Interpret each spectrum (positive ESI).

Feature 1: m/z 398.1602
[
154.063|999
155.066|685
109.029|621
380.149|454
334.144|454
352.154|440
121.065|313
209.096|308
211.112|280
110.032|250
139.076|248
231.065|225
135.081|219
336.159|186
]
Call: Likely formula C22H23NO6 ([M+H]+, ion C22H24NO6+). Confidence 0.93. Elutes at 5.7 min.
Assigned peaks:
109.029 C6H5O2+
121.065 C8H9O+
135.081 C9H11O+
139.076 C8H11O2+
154.063 C8H10O3+•
209.096 C15H13O+ loss of C7H11NO5
211.112 C15H15O+ loss of C7H9NO5
231.065 C13H11O4+ loss of C9H13NO2
334.144 C21H20NO3+ loss of CH2O2 + H2O
336.159 C21H22NO3+ loss of CH2O3
352.154 C21H22NO4+ loss of CH2O2
380.149 C22H22NO5+ loss of H2O

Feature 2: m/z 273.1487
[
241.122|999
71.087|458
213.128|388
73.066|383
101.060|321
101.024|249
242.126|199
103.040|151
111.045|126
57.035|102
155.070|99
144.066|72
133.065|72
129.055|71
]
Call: Ion formula C17H21O3+; adduct and structure open. Confidence 0.93. Elutes at 6.8 min.
Assigned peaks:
57.035 C3H5O+
71.087 C5H11+
73.066 C4H9O+
101.024 C4H5O3+ loss of C13H16
101.060 C5H9O2+ loss of C12H12O
103.040 C4H7O3+ loss of C13H14
111.045 C6H7O2+ loss of C11H14O
129.055 C6H9O3+ loss of C11H12
133.065 C9H9O+ loss of C8H12O2
155.070 C8H11O3+ loss of C9H10
213.128 C15H17O+ loss of C2H4O2
241.122 C16H17O2+ loss of CH4O

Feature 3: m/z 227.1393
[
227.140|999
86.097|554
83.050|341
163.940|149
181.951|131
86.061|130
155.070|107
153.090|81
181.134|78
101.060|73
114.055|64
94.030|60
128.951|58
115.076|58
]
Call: Likely formula C11H18N2O3 ([M+H]+, ion C11H19N2O3+). Confidence 0.98. Elutes at 6.2 min.
Assigned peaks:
83.050 C5H7O+ loss of C6H12N2O2
86.061 C4H8NO+ loss of C7H11NO2
86.097 C5H12N+ loss of C6H7NO3
94.030 C5H4NO+ loss of C6H15NO2
101.060 C5H9O2+ loss of C6H10N2O
114.055 C5H8NO2+ loss of C6H11NO
115.076 C6H11O2+ loss of C5H8N2O
155.070 C8H11O3+ loss of C3H8N2
181.134 C10H17N2O+ loss of CH2O2
227.140 precursor

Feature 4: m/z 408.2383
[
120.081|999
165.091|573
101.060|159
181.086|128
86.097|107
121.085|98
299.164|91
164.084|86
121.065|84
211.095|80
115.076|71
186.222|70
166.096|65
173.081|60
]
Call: Ion formula C22H34NO6+; adduct and structure open. Confidence 0.96. Elutes at 5.5 min.
Assigned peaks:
101.060 C5H9O2+
115.076 C6H11O2+
121.065 C8H9O+
165.091 C10H13O2+
173.081 C8H13O4+
181.086 C10H13O3+
186.222 C12H28N+
299.164 C19H23O3+ loss of C3H11NO3

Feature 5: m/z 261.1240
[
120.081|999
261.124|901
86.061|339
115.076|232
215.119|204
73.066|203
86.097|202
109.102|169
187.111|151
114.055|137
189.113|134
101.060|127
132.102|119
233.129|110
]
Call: Likely formula C14H16N2O3 ([M+H]+, ion C14H17N2O3+). Confidence 0.98. Elutes at 6.7 min.
Assigned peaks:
73.066 C4H9O+ loss of C10H8N2O2
86.061 C4H8NO+ loss of C10H9NO2
86.097 C5H12N+ loss of C9H5NO3
101.060 C5H9O2+ loss of C9H8N2O
109.102 C8H13+ loss of C6H4N2O3
114.055 C5H8NO2+ loss of C9H9NO
115.076 C6H11O2+ loss of C8H6N2O
120.081 C8H10N+ loss of C6H7NO3
215.119 C13H15N2O+ loss of CH2O2
233.129 C13H17N2O2+ loss of CO
261.124 precursor
Structure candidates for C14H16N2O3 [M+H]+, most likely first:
cyclo(Phe-4-Hyp), O=C1C(Cc2ccccc2)N=C(O)C2CC(O)CN12 (0.34)
cyclo(-L-Phe-D-6-Hyp), O=C1C(Cc2ccccc2)N=C(O)C2(O)CCCN12 (0.21)
O=C1NC(Cc2ccccc2)C(=O)N2CCC(O)C12 (0.07)
3S-hydroxylcyclo(S-Pro-S-Phe), O=C1NC(Cc2ccccc2)C(=O)N2C(O)CCC12 (0.05)
none of these (0.33)

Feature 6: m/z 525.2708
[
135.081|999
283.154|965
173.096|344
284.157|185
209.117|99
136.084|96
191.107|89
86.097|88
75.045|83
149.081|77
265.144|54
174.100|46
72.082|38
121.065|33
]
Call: Ion formula C27H41O10+; adduct and structure open. Likely class: Benzene and substituted derivatives. Confidence 0.91. Elutes at 5.3 min.
Assigned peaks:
75.045 C3H7O2+
135.081 C9H11O+
149.081 C6H13O4+
173.096 C12H13O+
191.107 C12H15O2+
209.117 C12H17O3+
265.144 C15H21O4+
283.154 C15H23O5+

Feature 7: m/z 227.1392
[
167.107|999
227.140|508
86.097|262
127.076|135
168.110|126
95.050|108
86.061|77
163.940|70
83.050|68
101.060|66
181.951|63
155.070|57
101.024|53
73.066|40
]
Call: Likely formula C11H18N2O3 ([M+H]+, ion C11H19N2O3+). Confidence 0.99. Elutes at 5.7 min.
Assigned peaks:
73.066 C4H9O+ loss of C7H10N2O2
83.050 C5H7O+ loss of C6H12N2O2
86.061 C4H8NO+ loss of C7H11NO2
86.097 C5H12N+ loss of C6H7NO3
95.050 C6H7O+ loss of C5H12N2O2
101.024 C4H5O3+ loss of C7H14N2
101.060 C5H9O2+ loss of C6H10N2O
127.076 C7H11O2+ loss of C4H8N2O
155.070 C8H11O3+ loss of C3H8N2
167.107 C10H15O2+ loss of CH4N2O
227.140 precursor

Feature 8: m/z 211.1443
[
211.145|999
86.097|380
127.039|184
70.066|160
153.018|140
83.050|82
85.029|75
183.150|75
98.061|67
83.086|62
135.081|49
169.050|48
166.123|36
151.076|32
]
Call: Ion formula C11H19N2O2+; adduct and structure open. Confidence 0.92. Elutes at 5.5 min.
Assigned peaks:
70.066 C4H8N+ loss of C7H11NO2
83.050 C5H7O+ loss of C6H12N2O
83.086 C6H11+ loss of C5H8N2O2
85.029 C4H5O2+ loss of C7H14N2
86.097 C5H12N+ loss of C6H7NO2
98.061 C5H8NO+ loss of C6H11NO
135.081 C9H11O+ loss of C2H8N2O
151.076 C9H11O2+ loss of C2H8N2
166.123 C10H16NO+ loss of CH3NO
183.150 C10H19N2O+ loss of CO
211.145 precursor

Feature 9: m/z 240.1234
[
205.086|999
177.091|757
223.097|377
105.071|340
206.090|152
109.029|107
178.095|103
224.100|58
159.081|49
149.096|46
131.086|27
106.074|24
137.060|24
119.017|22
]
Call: Likely formula C12H14O4 ([M+NH4]+, ion C12H18NO4+). Confidence 0.99. Elutes at 6.1 min.
Assigned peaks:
105.071 C8H9+ loss of C4H9NO4
109.029 C6H5O2+ loss of C6H13NO2
149.096 C10H13O+ loss of C2H5NO3
159.081 C11H11O+ loss of CH7NO3
177.091 C11H13O2+ loss of CH5NO2
205.086 C12H13O3+ loss of H2O + NH3
223.097 C12H15O4+ loss of NH3

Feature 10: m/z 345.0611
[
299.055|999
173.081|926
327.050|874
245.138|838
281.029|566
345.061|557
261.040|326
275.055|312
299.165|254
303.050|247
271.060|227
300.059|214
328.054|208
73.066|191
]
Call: The ion is best explained as C17H13O8+. Elutes at 6.8 min.
Assigned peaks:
261.040 C13H9O6+ loss of C4H4O2
271.060 C15H11O5+ loss of C2H2O3
275.055 C14H11O6+ loss of C3H2O2
281.029 C12H9O8+ loss of C5H4
299.055 C16H11O6+ loss of CH2O2
303.050 C15H11O7+ loss of C2H2O
327.050 C17H11O7+ loss of H2O
345.061 precursor

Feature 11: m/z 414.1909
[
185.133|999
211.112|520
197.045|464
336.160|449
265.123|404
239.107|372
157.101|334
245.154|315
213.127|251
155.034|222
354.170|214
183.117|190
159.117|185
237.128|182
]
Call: Ion formula C23H28NO6+; adduct and structure open. Confidence 1.00. Elutes at 7.1 min.
Assigned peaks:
155.034 C7H7O4+
157.101 C12H13+
159.117 C12H15+
183.117 C14H15+
185.133 C14H17+
197.045 C9H9O5+
211.112 C15H15O+
213.127 C15H17O+
237.128 C17H17O+ loss of C6H11NO5
239.107 C16H15O2+ loss of C7H13NO4
245.154 C16H21O2+ loss of C7H7NO4
265.123 C18H17O2+ loss of C5H11NO4
336.160 C21H22NO3+ loss of C2H6O3
354.170 C21H24NO4+ loss of C2H4O2
Structure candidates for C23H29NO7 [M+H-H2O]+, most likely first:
Fusarin F, CC=C(C=C(C)C=C(C)C=CC=C(C)C(=O)C1(O)C(=O)NC2(CCO)OC21)C(=O)OC (0.10)
none of these (0.90)

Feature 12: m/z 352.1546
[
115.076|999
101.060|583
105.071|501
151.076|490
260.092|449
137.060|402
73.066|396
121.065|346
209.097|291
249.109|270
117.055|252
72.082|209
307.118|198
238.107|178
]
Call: Tentative composition C21H22NO4+. Confidence 0.58. Elutes at 5.8 min.
Assigned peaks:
72.082 C4H10N+
73.066 C4H9O+
101.060 C5H9O2+
105.071 C8H9+
115.076 C6H11O2+
117.055 C5H9O3+
121.065 C8H9O+
137.060 C8H9O2+
151.076 C9H11O2+
209.097 C15H13O+ loss of C6H9NO3
238.107 C12H16NO4+ loss of C9H6
260.092 C14H14NO4+ loss of C7H8

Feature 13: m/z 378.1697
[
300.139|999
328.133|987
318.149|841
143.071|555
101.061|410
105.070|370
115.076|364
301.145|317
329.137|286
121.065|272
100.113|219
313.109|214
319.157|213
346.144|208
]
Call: Tentative composition C23H24NO4+. Confidence 0.82. Elutes at 7.0 min.
Assigned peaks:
100.113 C6H14N+
101.061 C5H9O2+
105.070 C8H9+
115.076 C6H11O2+
121.065 C8H9O+
143.071 C7H11O3+
300.139 C21H18NO+ loss of C2H6O3
318.149 C21H20NO2+ loss of C2H4O2
319.157 C21H21NO2+•
328.133 C22H18NO2+ loss of CH6O2
346.144 C22H20NO3+ loss of CH4O

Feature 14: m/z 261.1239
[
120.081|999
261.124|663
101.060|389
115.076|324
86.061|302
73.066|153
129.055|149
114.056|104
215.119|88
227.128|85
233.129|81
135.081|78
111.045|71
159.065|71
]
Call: Ion formula C14H17N2O3+; adduct and structure open. Confidence 0.99. Elutes at 5.4 min.
Assigned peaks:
73.066 C4H9O+ loss of C10H8N2O2
86.061 C4H8NO+ loss of C10H9NO2
101.060 C5H9O2+ loss of C9H8N2O
111.045 C6H7O2+ loss of C8H10N2O
114.056 C5H8NO2+ loss of C9H9NO
115.076 C6H11O2+ loss of C8H6N2O
120.081 C8H10N+ loss of C6H7NO3
129.055 C6H9O3+ loss of C8H8N2
135.081 C9H11O+ loss of C5H6N2O2
215.119 C13H15N2O+ loss of CH2O2
233.129 C13H17N2O2+ loss of CO
261.124 precursor

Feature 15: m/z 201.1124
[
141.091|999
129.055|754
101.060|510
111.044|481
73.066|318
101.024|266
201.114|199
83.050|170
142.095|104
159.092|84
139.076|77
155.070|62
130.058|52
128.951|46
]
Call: Ion formula C10H17O4+; adduct and structure open. Confidence 0.97. Elutes at 6.0 min.
Assigned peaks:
73.066 C4H9O+ loss of C6H8O3
83.050 C5H7O+ loss of C5H10O3
101.024 C4H5O3+ loss of C6H12O
101.060 C5H9O2+ loss of C5H8O2
111.044 C6H7O2+ loss of C4H10O2
129.055 C6H9O3+ loss of C4H8O
139.076 C8H11O2+ loss of C2H6O2
141.091 C8H13O2+ loss of C2H4O2
155.070 C8H11O3+ loss of C2H6O
201.114 precursor

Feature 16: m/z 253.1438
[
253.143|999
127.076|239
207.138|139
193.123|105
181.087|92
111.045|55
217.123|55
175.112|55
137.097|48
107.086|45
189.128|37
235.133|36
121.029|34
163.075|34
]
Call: Tentative composition C14H21O4+. Confidence 0.82. Elutes at 6.5 min.
Assigned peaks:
107.086 C8H11+ loss of C6H10O4
111.045 C6H7O2+ loss of C8H14O2
121.029 C7H5O2+ loss of C7H16O2
127.076 C7H11O2+ loss of C7H10O2
137.097 C9H13O+ loss of C5H8O3
163.075 C10H11O2+ loss of C4H10O2
175.112 C12H15O+ loss of C2H6O3
181.087 C10H13O3+ loss of C4H8O
189.128 C13H17O+ loss of CH2O2 + H2O
193.123 C12H17O2+ loss of C2H4O2
207.138 C13H19O2+ loss of CH2O2
217.123 C14H17O2+ loss of 2 H2O
235.133 C14H19O3+ loss of H2O
253.143 precursor

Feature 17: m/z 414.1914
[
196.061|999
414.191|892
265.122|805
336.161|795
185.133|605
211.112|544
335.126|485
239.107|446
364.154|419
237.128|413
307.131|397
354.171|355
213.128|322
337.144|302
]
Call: Ion formula C23H28NO6+; adduct and structure open. Confidence 1.00. Elutes at 6.9 min.
Assigned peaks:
185.133 C14H17+
196.061 C9H10NO4+
211.112 C15H15O+
213.128 C15H17O+
237.128 C17H17O+ loss of C6H11NO5
239.107 C16H15O2+ loss of C7H13NO4
265.122 C18H17O2+ loss of C5H11NO4
336.161 C21H22NO3+ loss of C2H6O3
337.144 C21H21O4+ loss of C2H7NO2
354.171 C21H24NO4+ loss of C2H4O2
364.154 C22H22NO4+ loss of CH6O2
414.191 precursor
Structure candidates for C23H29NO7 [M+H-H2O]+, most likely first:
Fusarin F, CC=C(C=C(C)C=C(C)C=CC=C(C)C(=O)C1(O)C(=O)NC2(CCO)OC21)C(=O)OC (0.10)
none of these (0.90)

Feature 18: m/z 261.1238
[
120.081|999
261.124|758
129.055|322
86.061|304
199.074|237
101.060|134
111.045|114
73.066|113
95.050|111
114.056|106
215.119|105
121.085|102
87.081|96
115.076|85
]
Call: Likely formula C14H16N2O3 ([M+H]+, ion C14H17N2O3+). Confidence 0.96. Elutes at 6.2 min.
Assigned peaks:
73.066 C4H9O+ loss of C10H8N2O2
86.061 C4H8NO+ loss of C10H9NO2
87.081 C5H11O+ loss of C9H6N2O2
95.050 C6H7O+ loss of C8H10N2O2
101.060 C5H9O2+ loss of C9H8N2O
111.045 C6H7O2+ loss of C8H10N2O
114.056 C5H8NO2+ loss of C9H9NO
115.076 C6H11O2+ loss of C8H6N2O
120.081 C8H10N+ loss of C6H7NO3
129.055 C6H9O3+ loss of C8H8N2
215.119 C13H15N2O+ loss of CH2O2
261.124 precursor
Structure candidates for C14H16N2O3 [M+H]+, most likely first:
cyclo(Phe-4-Hyp), O=C1C(Cc2ccccc2)N=C(O)C2CC(O)CN12 (0.11)
cyclo(-L-Phe-D-6-Hyp), O=C1C(Cc2ccccc2)N=C(O)C2(O)CCCN12 (0.06)
none of these (0.83)

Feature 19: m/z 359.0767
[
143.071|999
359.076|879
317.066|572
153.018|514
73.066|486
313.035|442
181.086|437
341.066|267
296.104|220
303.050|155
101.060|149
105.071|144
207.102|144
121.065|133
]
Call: Precursor ion composition C18H15O8+; no structure assigned. Elutes at 6.0 min.
Assigned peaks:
105.071 C8H9+
121.065 C8H9O+
153.018 C7H5O4+
303.050 C15H11O7+ loss of C3H4O
313.035 C16H9O7+ loss of C2H6O
317.066 C16H13O7+ loss of C2H2O
341.066 C18H13O7+ loss of H2O
359.076 precursor

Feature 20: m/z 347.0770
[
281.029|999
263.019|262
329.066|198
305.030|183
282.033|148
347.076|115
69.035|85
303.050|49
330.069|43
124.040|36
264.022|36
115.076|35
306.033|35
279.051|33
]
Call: Formula only (level 4): ion C17H15O8+; adduct uncertain. Elutes at 6.6 min.
Assigned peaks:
69.035 C4H5O+
263.019 C12H7O7+ loss of C5H8O
281.029 C12H9O8+ loss of C5H6
303.050 C15H11O7+ loss of C2H4O
305.030 C14H9O8+ loss of C3H6
329.066 C17H13O7+ loss of H2O
347.076 precursor

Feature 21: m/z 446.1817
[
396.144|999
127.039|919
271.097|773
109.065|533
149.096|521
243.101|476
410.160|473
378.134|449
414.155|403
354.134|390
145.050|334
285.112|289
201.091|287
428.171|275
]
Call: Tentative composition C23H28NO8+. Confidence 0.79. Elutes at 6.0 min.
Assigned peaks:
109.065 C7H9O+
127.039 C6H7O3+
145.050 C6H9O4+
149.096 C10H13O+
201.091 C13H13O2+
243.101 C15H15O3+
271.097 C16H15O4+ loss of C7H13NO4
285.112 C17H17O4+ loss of C6H11NO4
354.134 C20H20NO5+ loss of C3H8O3
378.134 C22H20NO5+ loss of CH8O3
396.144 C22H22NO6+ loss of CH6O2
410.160 C23H24NO6+ loss of 2 H2O
414.155 C22H24NO7+ loss of CH4O
428.171 C23H26NO7+ loss of H2O

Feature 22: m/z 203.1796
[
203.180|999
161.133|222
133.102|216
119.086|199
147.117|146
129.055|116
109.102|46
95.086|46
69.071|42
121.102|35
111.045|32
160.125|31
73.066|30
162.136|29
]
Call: Ion formula C15H23+; adduct and structure open. Confidence 0.99. Elutes at 6.8 min.
Assigned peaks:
69.071 C5H9+ loss of C10H14
95.086 C7H11+ loss of C8H12
109.102 C8H13+ loss of C7H10
119.086 C9H11+ loss of C6H12
121.102 C9H13+ loss of C6H10
133.102 C10H13+ loss of C5H10
147.117 C11H15+ loss of C4H8
160.125 C12H16+•
161.133 C12H17+ loss of C3H6
203.180 precursor

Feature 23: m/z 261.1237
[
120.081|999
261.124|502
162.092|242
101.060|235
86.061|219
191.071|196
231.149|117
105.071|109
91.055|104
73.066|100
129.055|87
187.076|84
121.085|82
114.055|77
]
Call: Likely formula C14H16N2O3 ([M+H]+, ion C14H17N2O3+). Confidence 0.92. Elutes at 6.0 min.
Assigned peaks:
73.066 C4H9O+ loss of C10H8N2O2
86.061 C4H8NO+ loss of C10H9NO2
91.055 C7H7+ loss of C7H10N2O3
101.060 C5H9O2+ loss of C9H8N2O
105.071 C8H9+ loss of C6H8N2O3
114.055 C5H8NO2+ loss of C9H9NO
120.081 C8H10N+ loss of C6H7NO3
129.055 C6H9O3+ loss of C8H8N2
162.092 C10H12NO+ loss of C4H5NO2
187.076 C12H11O2+ loss of C2H6N2O
191.071 C11H11O3+ loss of C3H6N2
261.124 precursor
Structure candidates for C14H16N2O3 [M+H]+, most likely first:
cyclo(-L-Phe-D-6-Hyp), O=C1C(Cc2ccccc2)N=C(O)C2(O)CCCN12 (0.43)
cyclo(Phe-4-Hyp), O=C1C(Cc2ccccc2)N=C(O)C2CC(O)CN12 (0.30)
3S-hydroxylcyclo(S-Pro-S-Phe), O=C1NC(Cc2ccccc2)C(=O)N2C(O)CCC12 (0.06)
none of these (0.21)

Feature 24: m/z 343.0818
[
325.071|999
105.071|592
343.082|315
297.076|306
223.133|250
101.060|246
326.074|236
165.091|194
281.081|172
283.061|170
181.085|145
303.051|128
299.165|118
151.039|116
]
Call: Formula only (level 4): C18H14O7, [M+H]+. Elutes at 6.0 min.
Assigned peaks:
105.071 C8H9+
151.039 C8H7O3+ loss of C10H8O4
281.081 C17H13O4+ loss of CH2O3
283.061 C16H11O5+ loss of C2H4O2
297.076 C17H13O5+ loss of CH2O2
303.051 C15H11O7+ loss of C3H4
325.071 C18H13O6+ loss of H2O
343.082 precursor

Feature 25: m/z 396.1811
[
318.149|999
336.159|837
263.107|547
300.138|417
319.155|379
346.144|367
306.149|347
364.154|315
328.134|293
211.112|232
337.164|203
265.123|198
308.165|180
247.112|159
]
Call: Likely formula C23H25NO5 ([M+H]+, ion C23H26NO5+). Confidence 0.80. Elutes at 6.9 min.
Assigned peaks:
211.112 C15H15O+ loss of C8H11NO4
247.112 C18H15O+ loss of C5H11NO4
263.107 C18H15O2+ loss of C5H11NO3
265.123 C18H17O2+ loss of C5H9NO3
300.138 C21H18NO+ loss of C2H8O4
306.149 C20H20NO2+ loss of C3H6O3
308.165 C20H22NO2+ loss of C3H4O3
318.149 C21H20NO2+ loss of C2H6O3
328.134 C22H18NO2+ loss of CH8O3
336.159 C21H22NO3+ loss of C2H4O2
346.144 C22H20NO3+ loss of CH6O2
364.154 C22H22NO4+ loss of CH4O

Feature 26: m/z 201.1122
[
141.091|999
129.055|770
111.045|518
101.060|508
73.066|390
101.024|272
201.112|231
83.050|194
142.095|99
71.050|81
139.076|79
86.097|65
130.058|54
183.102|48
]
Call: Ion formula C10H17O4+; adduct and structure open. Confidence 0.97. Elutes at 5.9 min.
Assigned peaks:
71.050 C4H7O+ loss of C6H10O3
73.066 C4H9O+ loss of C6H8O3
83.050 C5H7O+ loss of C5H10O3
101.024 C4H5O3+ loss of C6H12O
101.060 C5H9O2+ loss of C5H8O2
111.045 C6H7O2+ loss of C4H10O2
129.055 C6H9O3+ loss of C4H8O
139.076 C8H11O2+ loss of C2H6O2
141.091 C8H13O2+ loss of C2H4O2
183.102 C10H15O3+ loss of H2O
201.112 precursor

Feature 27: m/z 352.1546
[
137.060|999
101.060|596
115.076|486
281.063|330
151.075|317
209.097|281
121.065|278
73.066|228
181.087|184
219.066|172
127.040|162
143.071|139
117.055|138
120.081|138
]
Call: The ion is best explained as C21H22NO4+. Elutes at 5.5 min.
Assigned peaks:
73.066 C4H9O+
101.060 C5H9O2+
115.076 C6H11O2+
117.055 C5H9O3+
120.081 C8H10N+
121.065 C8H9O+
127.040 C6H7O3+
137.060 C8H9O2+
143.071 C7H11O3+
151.075 C9H11O2+
181.087 C10H13O3+ loss of C11H9NO
209.097 C15H13O+ loss of C6H9NO3
219.066 C12H11O4+ loss of C9H11N

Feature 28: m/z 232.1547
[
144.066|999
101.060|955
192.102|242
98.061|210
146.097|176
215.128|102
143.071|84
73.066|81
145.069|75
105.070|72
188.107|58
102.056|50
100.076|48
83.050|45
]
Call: Ion formula C11H22NO4+; adduct and structure open. Confidence 0.99. Elutes at 5.7 min.
Assigned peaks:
73.066 C4H9O+ loss of C7H13NO3
83.050 C5H7O+ loss of C6H15NO3
98.061 C5H8NO+ loss of C6H14O3
100.076 C5H10NO+ loss of C6H12O3
101.060 C5H9O2+ loss of C6H13NO2
102.056 C4H8NO2+ loss of C7H14O2
105.070 C8H9+ loss of C3H13NO4
143.071 C7H11O3+ loss of C4H11NO
144.066 C6H10NO3+ loss of C5H12O
146.097 C10H12N+ loss of CH10O4
215.128 C11H19O4+ loss of NH3

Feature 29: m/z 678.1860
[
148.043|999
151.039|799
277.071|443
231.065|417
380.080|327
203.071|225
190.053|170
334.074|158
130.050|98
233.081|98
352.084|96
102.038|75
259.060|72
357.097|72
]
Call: Unassigned. Elutes at 6.2 min.

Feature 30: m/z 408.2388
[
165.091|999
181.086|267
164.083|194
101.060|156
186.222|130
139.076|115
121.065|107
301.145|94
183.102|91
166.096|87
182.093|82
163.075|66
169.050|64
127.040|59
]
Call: Likely formula C22H30O6 ([M+NH4]+, ion C22H34NO6+). Confidence 0.92. Elutes at 5.3 min.
Assigned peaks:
101.060 C5H9O2+
121.065 C8H9O+
127.040 C6H7O3+
139.076 C8H11O2+
163.075 C10H11O2+
164.083 C10H12O2+•
165.091 C10H13O2+
169.050 C8H9O4+
181.086 C10H13O3+
183.102 C10H15O3+
186.222 C12H28N+

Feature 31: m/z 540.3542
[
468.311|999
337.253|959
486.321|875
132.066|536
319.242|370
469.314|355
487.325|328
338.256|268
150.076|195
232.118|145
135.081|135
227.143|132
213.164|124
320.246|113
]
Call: Likely formula C29H49NO8 ([M+H]+, ion C29H50NO8+). Confidence 0.90. Elutes at 6.8 min.
Assigned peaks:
132.066 C5H10NO3+
135.081 C9H11O+
150.076 C5H12NO4+
213.164 C16H21+
227.143 C16H19O+
232.118 C10H18NO5+
468.311 C29H42NO4+ loss of H8O4
486.321 C29H44NO5+ loss of 3 H2O
Structure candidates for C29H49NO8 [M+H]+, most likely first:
CC(CCC(=O)NCC(=O)OCC(O)CO)C1CCC2C3C(O)CC4CC(O)CCC4(C)C3CC(O)C12C (in silico) (0.21)
none of these (0.79)

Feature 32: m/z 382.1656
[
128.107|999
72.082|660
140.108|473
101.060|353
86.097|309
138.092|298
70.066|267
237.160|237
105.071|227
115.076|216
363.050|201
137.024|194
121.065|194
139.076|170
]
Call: Level 4: C22H24NO5+. Elutes at 6.2 min.
Assigned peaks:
70.066 C4H8N+
72.082 C4H10N+
86.097 C5H12N+
101.060 C5H9O2+
105.071 C8H9+
115.076 C6H11O2+
121.065 C8H9O+
128.107 C7H14NO+
137.024 C7H5O3+
138.092 C8H12NO+
139.076 C8H11O2+
140.108 C8H14NO+

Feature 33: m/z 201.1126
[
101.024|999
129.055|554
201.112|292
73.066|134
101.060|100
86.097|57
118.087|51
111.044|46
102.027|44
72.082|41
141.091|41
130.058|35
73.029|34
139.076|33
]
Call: Ion formula C10H17O4+; adduct and structure open. Confidence 0.94. Elutes at 5.3 min.
Assigned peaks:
73.066 C4H9O+ loss of C6H8O3
101.024 C4H5O3+ loss of C6H12O
101.060 C5H9O2+ loss of C5H8O2
111.044 C6H7O2+ loss of C4H10O2
129.055 C6H9O3+ loss of C4H8O
141.091 C8H13O2+ loss of C2H4O2
201.112 precursor

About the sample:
Source: Fusarium fujikuroi
Instrument: Q Exactive
Study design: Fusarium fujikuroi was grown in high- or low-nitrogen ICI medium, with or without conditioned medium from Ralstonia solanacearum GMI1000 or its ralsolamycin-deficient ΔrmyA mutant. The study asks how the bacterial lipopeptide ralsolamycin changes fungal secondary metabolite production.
Sample metadata: treatment: unconditioned medium control; medium: low-nitrogen ICI medium (6 mM NH4NO3); material: culture extract
Study: Fusarium
Tags: Co-Culture 10% ICI 100% ICI
MassIVE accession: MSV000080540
